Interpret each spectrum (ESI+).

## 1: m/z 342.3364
57.0733 5,
71.0878 5,
135.1167 5 <C10H15+>,
149.1331 6 <C11H17+ (loss of C10H27NO2)>,
153.1273 5 <C10H17O+ (loss of C11H27NO)>,
163.1482 6 <C12H19+ (loss of C9H25NO2)>,
171.1393 5 <C10H19O2+ (loss of C11H25N)>,
185.1545 6 <C11H21O2+ (loss of C10H23N)>,
199.1699 8 <C12H23O2+ (loss of C9H21N)>,
213.1847 7 <C13H25O2+ (loss of C8H19N)>,
227.2015 10 <C14H27O2+ (loss of C7H17N)>,
241.2153 9 <C15H29O2+ (loss of C6H15N)>,
255.2324 8 <C16H31O2+ (loss of C5H13N)>,
269.2474 7 <C17H33O2+ (loss of C4H11N)>,
289.2885 9 <C21H37+ (loss of 2 H2O + NH3)>,
307.3001 15 <C21H39O+ (loss of H2O + NH3)>,
325.3118 100 <C21H41O2+ (loss of NH3)>,
342.3377 43 <precursor>
Call: The ion is C21H44NO2+. Estimated probability 0.99. Retention time: 237 s.
Possible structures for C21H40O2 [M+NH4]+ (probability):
10-[(1R,2S)-2-octylcyclopropyl]decanoic acid, CCCCCCCCC1CC1CCCCCCCCCC(=O)O (10%)
none of these (90%)

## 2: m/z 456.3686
127.0758 5 <C7H11O2+>,
315.3046 21 <C23H39+ (loss of C3H11NO5)>,
317.3206 7 <C23H41+ (loss of C3H9NO5)>,
333.3153 39 <C23H41O+ (loss of C3H9NO4)>,
335.3290 7,
343.2990 3,
351.3254 55 <C23H43O2+ (loss of C3H7NO3)>,
361.3097 16 <C24H41O2+ (loss of C2H9NO3)>,
377.3416 3,
379.3217 9 <C24H43O3+ (loss of C2H7NO2)>,
395.3524 9 <C25H47O3+ (loss of CH3NO2)>,
421.3315 8 <C26H45O4+ (loss of H2O + NH3)>,
439.3421 100 <C26H47O5+ (loss of NH3)>,
456.3687 59 <precursor>
Call: C26H50NO5+; most likely C26H46O5 as [M+NH4]+. No structure assigned. Likely class: Fatty Acyls. Estimated probability 0.99. Retention time: 238 s.
Possible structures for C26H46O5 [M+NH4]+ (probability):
CCCCCCCCCCCCCCCCCC=C1CC(CO)(COC(C)=O)OC1=O (46%)
none of these (54%)

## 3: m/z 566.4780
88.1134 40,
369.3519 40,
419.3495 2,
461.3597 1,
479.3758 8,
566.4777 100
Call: Not annotated. Retention time: 246 s.

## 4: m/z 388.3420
101.0608 9 <C5H9O2+>,
111.0447 15 <C6H7O2+>,
129.0540 55 <C6H9O3+>,
147.0652 15 <C6H11O4+>,
241.1796 14,
259.1895 22 <C14H27O4+ (loss of C8H19N)>,
371.2341 6,
371.3150 100 <C22H43O4+ (loss of NH3)>
Call: The ion is C22H46NO4+. Estimated probability 1.00. Retention time: 250 s.

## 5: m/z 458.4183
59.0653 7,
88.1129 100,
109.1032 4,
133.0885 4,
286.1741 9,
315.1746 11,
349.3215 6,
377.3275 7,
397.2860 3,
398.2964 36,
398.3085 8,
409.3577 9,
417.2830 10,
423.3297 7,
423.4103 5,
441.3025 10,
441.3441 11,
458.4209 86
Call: Unassigned. Retention time: 251 s.

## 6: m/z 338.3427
55.0578 3,
57.0731 4,
69.0724 6,
81.0715 3,
83.0870 6,
95.0867 4 <C7H11+>,
97.1023 5 <C7H13+>,
109.1019 3 <C8H13+>,
111.1175 3 <C8H15+>,
114.0914 3 <C6H12NO+>,
121.1012 4 <C9H13+>,
135.1168 7 <C10H15+>,
149.1328 5 <C11H17+ (loss of C11H27NO)>,
163.1488 3 <C12H19+ (loss of C10H25NO)>,
177.1640 3 <C13H21+ (loss of C9H23NO)>,
303.3057 21 <C22H39+ (loss of H2O + NH3)>,
321.3158 33 <C22H41O+ (loss of NH3)>,
338.3421 100 <precursor>
Call: The ion is C22H44NO+. Estimated probability 1.00. Retention time: 266 s.

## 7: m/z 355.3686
303.3045 12,
321.3149 20,
338.3415 100 <C22H44NO+ (loss of NH3)>,
355.3687 4 <precursor>
Call: Best ion formula, uncertain: C22H47N2O+. Estimated probability 0.81. Retention time: 266 s.

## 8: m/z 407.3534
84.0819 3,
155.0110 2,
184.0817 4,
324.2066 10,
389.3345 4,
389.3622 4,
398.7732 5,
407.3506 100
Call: No confident match or formula. Retention time: 266 s.

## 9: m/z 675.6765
184.0727 5,
303.3036 6 <C22H39+>,
321.3147 12 <C22H41O+>,
338.3413 100 <C22H44NO+>,
675.6745 27 <precursor>
Call: The ion is C44H87N2O2+. Estimated probability 0.98. Retention time: 267 s.

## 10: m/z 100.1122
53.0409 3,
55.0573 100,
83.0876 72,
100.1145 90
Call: Unassigned. Retention time: 268 s.

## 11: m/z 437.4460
83.0866 8 <C6H11+>,
88.1125 7 <C5H14N+>,
100.1126 100 <C6H14N+>,
149.0222 19,
150.0256 7,
167.0362 4,
280.1629 3,
377.2922 8,
391.2854 4,
392.2844 28,
419.3817 5,
437.4457 55 <precursor>
Call: C28H57N2O+; most likely C28H56N2O as [M+H]+. No structure assigned. Estimated probability 0.95. Retention time: 269 s.

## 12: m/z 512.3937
125.0602 14 <C7H9O2+>,
133.0844 8,
327.2022 43,
335.3304 11 <C23H43O+ (loss of C6H11NO5)>,
373.3456 9 <C26H45O+ (loss of C3H9NO5)>,
375.3281 36 <C25H43O2+ (loss of C4H11NO4)>,
379.3542 13,
389.3433 12 <C26H45O2+ (loss of C3H9NO4)>,
391.3565 29 <C26H47O2+ (loss of C3H7NO4)>,
399.3287 10 <C27H43O2+ (loss of C2H11NO4)>,
407.3536 57 <C26H47O3+ (loss of C3H7NO3)>,
409.3336 8 <C25H45O4+ (loss of C4H9NO2)>,
417.3322 21,
419.3525 19 <C27H47O3+ (loss of C2H7NO3)>,
421.3662 17 <C27H49O3+ (loss of C2H5NO3)>,
435.3468 100 <C27H47O4+ (loss of C2H7NO2)>,
449.3651 26 <C28H49O4+ (loss of CH5NO2)>,
495.3670 47 <C29H51O6+ (loss of NH3)>
Call: Best ion formula, uncertain: C29H54NO6+. Estimated probability 0.69. Retention time: 292 s.

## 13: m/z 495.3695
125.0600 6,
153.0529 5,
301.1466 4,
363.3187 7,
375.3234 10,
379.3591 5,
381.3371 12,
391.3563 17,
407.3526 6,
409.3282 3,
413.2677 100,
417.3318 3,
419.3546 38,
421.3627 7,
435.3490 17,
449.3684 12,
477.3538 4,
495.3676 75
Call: Unknown. Retention time: 297 s.

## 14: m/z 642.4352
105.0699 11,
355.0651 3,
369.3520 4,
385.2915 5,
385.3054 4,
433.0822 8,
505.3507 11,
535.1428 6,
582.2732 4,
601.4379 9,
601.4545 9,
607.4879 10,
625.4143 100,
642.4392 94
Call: Unassigned. Retention time: 298 s.

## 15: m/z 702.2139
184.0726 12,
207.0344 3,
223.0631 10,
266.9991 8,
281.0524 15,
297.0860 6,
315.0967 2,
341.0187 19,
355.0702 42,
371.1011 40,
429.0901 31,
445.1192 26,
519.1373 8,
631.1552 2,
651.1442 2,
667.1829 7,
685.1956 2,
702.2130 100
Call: Not annotated. Retention time: 299 s.

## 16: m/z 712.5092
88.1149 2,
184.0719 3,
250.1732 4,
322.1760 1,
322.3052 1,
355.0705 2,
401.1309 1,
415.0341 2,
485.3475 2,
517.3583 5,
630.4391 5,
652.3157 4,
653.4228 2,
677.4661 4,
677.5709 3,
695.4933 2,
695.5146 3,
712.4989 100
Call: Unknown. Retention time: 299 s.

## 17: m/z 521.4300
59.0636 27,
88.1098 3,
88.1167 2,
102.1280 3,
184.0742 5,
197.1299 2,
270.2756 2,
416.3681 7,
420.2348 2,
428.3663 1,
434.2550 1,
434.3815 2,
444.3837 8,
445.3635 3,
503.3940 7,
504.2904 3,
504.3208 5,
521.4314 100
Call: No confident match or formula. Retention time: 301 s.

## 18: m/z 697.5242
514.4581 24 <C32H61NNaO2+ (loss of C5H14NO4P)>,
638.4497 43 <C34H66NNaO6P+ (loss of C3H9N)>,
697.5222 100 <precursor>
Call: [M+Na]+ of SM 32:1;O2, C37H75N2O6P. Estimated probability 0.96. Retention time: 303 s.

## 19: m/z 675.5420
125.0005 6 <C2H6O4P+>,
184.0735 85 <C5H15NO4P+>,
657.5323 10 <C37H74N2O5P+ (loss of H2O)>,
673.3904 4,
675.5420 100 <precursor>
Call: Lipid: SM 32:1;O2 (C37H75N2O6P, [M+H]+). Retention time: 305 s.

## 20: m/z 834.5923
184.0713 5,
236.2367 5 <C16H30N+>,
474.4657 4 <C32H60NO+>,
492.4776 26 <C32H62NO2+>,
510.4899 5 <C32H64NO3+>,
540.4758 2,
649.5121 4,
654.5228 2,
664.4712 4,
701.5522 2,
703.5599 2,
723.5428 4 <C42H75O9+ (loss of C2H9NO4)>,
775.4825 2,
776.5785 16,
781.5328 3,
799.5878 2,
816.5826 30 <C44H82NO12+ (loss of H2O)>,
834.5915 100 <precursor>
Call: C44H84NO13+; most likely C44H83NO13 as [M+H]+. No structure assigned. Likely class: Sphingolipids. Estimated probability 0.96. Retention time: 312 s.

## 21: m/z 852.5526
575.5039 100 <C37H67O4+>,
835.5297 17 <C43H80O13P+ (loss of NH3)>,
852.5562 23 <precursor>
Call: C43H83NO13P+; most likely C43H79O13P as [M+NH4]+. No structure assigned. Estimated probability 0.97. Retention time: 316 s.

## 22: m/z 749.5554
184.0731 2,
566.4904 16,
690.4828 22 <C38H70NNaO6P+ (loss of C3H9N)>,
690.5563 1 <C40H78NNaO4P+ (loss of CHNO2)>,
691.5621 8,
711.5511 1,
719.5194 1,
749.5556 100 <precursor>
Call: C41H79N2NaO6P+; most likely C41H79N2O6P as [M+Na]+. No structure assigned. Estimated probability 0.98. Retention time: 326 s.

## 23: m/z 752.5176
146.9820 2 <C2H5NaO4P+>,
547.4717 4,
569.4533 13,
693.4457 18 <C37H67NaO8P+ (loss of C3H9N)>,
750.1163 1,
752.5184 100 <precursor>
Call: C40H76NNaO8P+; most likely C40H76NO8P as [M+Na]+. No structure assigned. Likely class: Glycerophospholipids. Estimated probability 0.98. Retention time: 331 s.

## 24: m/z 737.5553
184.0730 1,
554.4881 14,
678.4830 25 <C37H70NNaO6P+ (loss of C3H9N)>,
737.5557 100 <precursor>
Call: C40H79N2NaO6P+; most likely C40H79N2O6P as [M+Na]+. No structure assigned. Estimated probability 0.99. Retention time: 338 s.

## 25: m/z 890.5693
184.0726 5 <C5H15NO4P+>,
327.2855 4,
613.5179 100 <C40H69O4+>,
831.5744 8 <C45H84O11P+ (loss of CHNO2)>,
832.5737 59 <C44H83NO11P+ (loss of C2H2O2)>,
873.5502 17 <C46H82O13P+ (loss of NH3)>,
890.5671 32 <precursor>
Call: The ion is C46H85NO13P+. Estimated probability 0.98. Retention time: 340 s.

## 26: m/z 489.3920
131.0863 4 <C10H11+>,
137.0967 4 <C9H13O+>,
149.0954 3 <C10H13O+>,
165.0920 4 <C10H13O2+>,
177.0909 13 <C11H13O2+>,
191.1433 4 <C13H19O+>,
205.1222 2,
233.1544 3 <C15H21O2+>,
359.2939 2,
373.3135 3,
383.3672 2,
411.3576 4,
429.3737 63 <C29H49O2+ (loss of C2H4O2)>,
489.3928 100 <precursor>
Call: The ion is C31H53O4+. Estimated probability 0.98. Retention time: 341 s.

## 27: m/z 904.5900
341.3059 8 <C21H41O3+>,
627.5322 100 <C41H71O4+>,
887.5619 19 <C47H84O13P+ (loss of NH3)>,
904.5876 15 <precursor>
Call: C47H87NO13P+; most likely C47H83O13P as [M+NH4]+. No structure assigned. Estimated probability 0.99. Retention time: 355 s.

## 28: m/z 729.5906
86.0979 4,
125.0002 9 <C2H6O4P+>,
184.0729 79 <C5H15NO4P+>,
184.8576 7,
184.9623 4,
185.0663 4,
185.1676 5,
711.5791 21 <C41H80N2O5P+ (loss of H2O)>,
727.2651 8,
729.5873 100 <precursor>
Call: Lipid: SM 36:2;O2 (C41H81N2O6P, [M+H]+). Retention time: 356 s.

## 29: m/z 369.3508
95.0867 4 <C7H11+>,
109.1019 4 <C8H13+>,
119.0861 3 <C9H11+>,
121.1015 3 <C9H13+>,
133.1020 4 <C10H13+>,
135.1176 7 <C10H15+>,
147.1174 13 <C11H15+>,
149.1328 5 <C11H17+>,
161.1331 14 <C12H17+>,
175.1489 6 <C13H19+ (loss of C14H26)>,
189.1633 4 <C14H21+ (loss of C13H24)>,
203.1801 3 <C15H23+ (loss of C12H22)>,
215.1794 5 <C16H23+ (loss of C11H22)>,
243.2111 5 <C18H27+ (loss of C9H18)>,
257.2271 3 <C19H29+ (loss of C8H16)>,
259.2423 4 <C19H31+ (loss of C8H14)>,
287.2738 4 <C21H35+ (loss of C6H10)>,
369.3524 100 <precursor>
Call: The ion is C27H45+. Likely class: Steroids and steroid derivatives. Estimated probability 1.00. Retention time: 358 s.

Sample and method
Run type: pooled QC
Method: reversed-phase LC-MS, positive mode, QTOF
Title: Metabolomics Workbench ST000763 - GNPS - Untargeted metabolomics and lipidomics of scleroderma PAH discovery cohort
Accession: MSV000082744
